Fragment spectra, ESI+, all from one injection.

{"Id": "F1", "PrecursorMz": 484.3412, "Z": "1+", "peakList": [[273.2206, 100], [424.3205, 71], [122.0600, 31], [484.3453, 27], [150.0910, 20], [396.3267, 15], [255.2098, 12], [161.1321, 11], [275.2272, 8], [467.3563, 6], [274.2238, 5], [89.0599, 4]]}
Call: Ion formula C30H46NO4+; adduct and structure open. Estimated probability 0.90. Observed at 968 s.
Annotated peaks: 484.3453 = C30H46NO4+ precursor | 424.3205 = C28H42NO2+ (C2H4O2 lost) | 396.3267 = C27H42NO+ (C3H4O3 lost) | 273.2206 = C19H29O+ | 255.2098 = C19H27+ | 161.1321 = C12H17+ | 150.0910 = C9H12NO+ | 122.0600 = C7H8NO+

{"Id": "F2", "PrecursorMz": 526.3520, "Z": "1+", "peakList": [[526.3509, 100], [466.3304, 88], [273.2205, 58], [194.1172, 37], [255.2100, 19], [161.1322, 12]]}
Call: Tentative composition C32H48NO5+. Estimated probability 0.88. Observed at 969 s.
Annotated peaks: 526.3509 = C32H48NO5+ precursor | 466.3304 = C30H44NO3+ (C2H4O2 lost) | 273.2205 = C19H29O+ | 255.2100 = C19H27+ | 194.1172 = C11H16NO2+ | 161.1322 = C12H17+

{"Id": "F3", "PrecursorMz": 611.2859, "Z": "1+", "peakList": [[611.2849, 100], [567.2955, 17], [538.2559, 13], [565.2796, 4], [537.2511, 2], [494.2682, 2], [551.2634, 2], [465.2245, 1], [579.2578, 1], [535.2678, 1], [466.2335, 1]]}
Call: Likely formula C35H38N4O6 ([M+H]+, ion C35H39N4O6+). Class: Tetrapyrroles and derivatives. Estimated probability 0.95. Observed at 963 s.
Annotated peaks: 611.2849 = C35H39N4O6+ precursor | 567.2955 = C34H39N4O4+ (CO2 lost) | 565.2796 = C34H37N4O4+ (CH2O2 lost) | 551.2634 = C33H35N4O4+ (C2H4O2 lost) | 538.2559 = C32H34N4O4+• | 537.2511 = C34H35NO5+• | 494.2682 = C33H36NO3+ | 466.2335 = C26H32N3O5+
Structure candidates for C35H38N4O6 [M+H]+, most likely first: CCC1c2cc3[nH]c4c(c3C)C(=O)C(C(=O)O)c4c3nc(cc4[nH]c(cc(n2)C1C)c(C(C)=O)c4C)C(C)C3CCC(=O)OC, p=13% | C=Cc1c(C)c2cc3nc(c(CC(=O)O)c4[nH]c(c(C)c5nc(cc1[nH]2)C(C)=C5CC)c(C)c4C(=O)O)C(CCC(=O)O)C3C, p=7% | C=Cc1c(C)c2cc3nc(c(CC(=O)OC)c4nc(cc5[nH]c(cc1[nH]2)c(C)c5CC)C(C)=C4C(=O)O)C(CCC(=O)O)C3C, p=5% | C=CC1=C(C)c2cc3nc(c(CC(=O)O)c4[nH]c(cc5[nH]c(cc1n2)c(C)c5CC)c(C)c4C(=O)O)C(CCC(=O)O)C3CC, p=4% | CCC1=C(C)C2=NC1=CC1=NC(=C(CC(=O)O)C3=NC(=CC4=NC(=C2)C(CC)=C4C)C(C)C3CCC(=O)OC)C(C(=O)O)=C1C (in silico), p=3% | not listed, p=68%

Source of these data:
Species: Solanum pseudoquina
Mass spectrometer: Q Exactive Plus
Preparation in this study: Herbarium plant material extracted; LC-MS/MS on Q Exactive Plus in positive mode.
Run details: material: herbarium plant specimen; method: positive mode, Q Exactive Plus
Title: RFA Herbarium Solanum samples 2018
MassIVE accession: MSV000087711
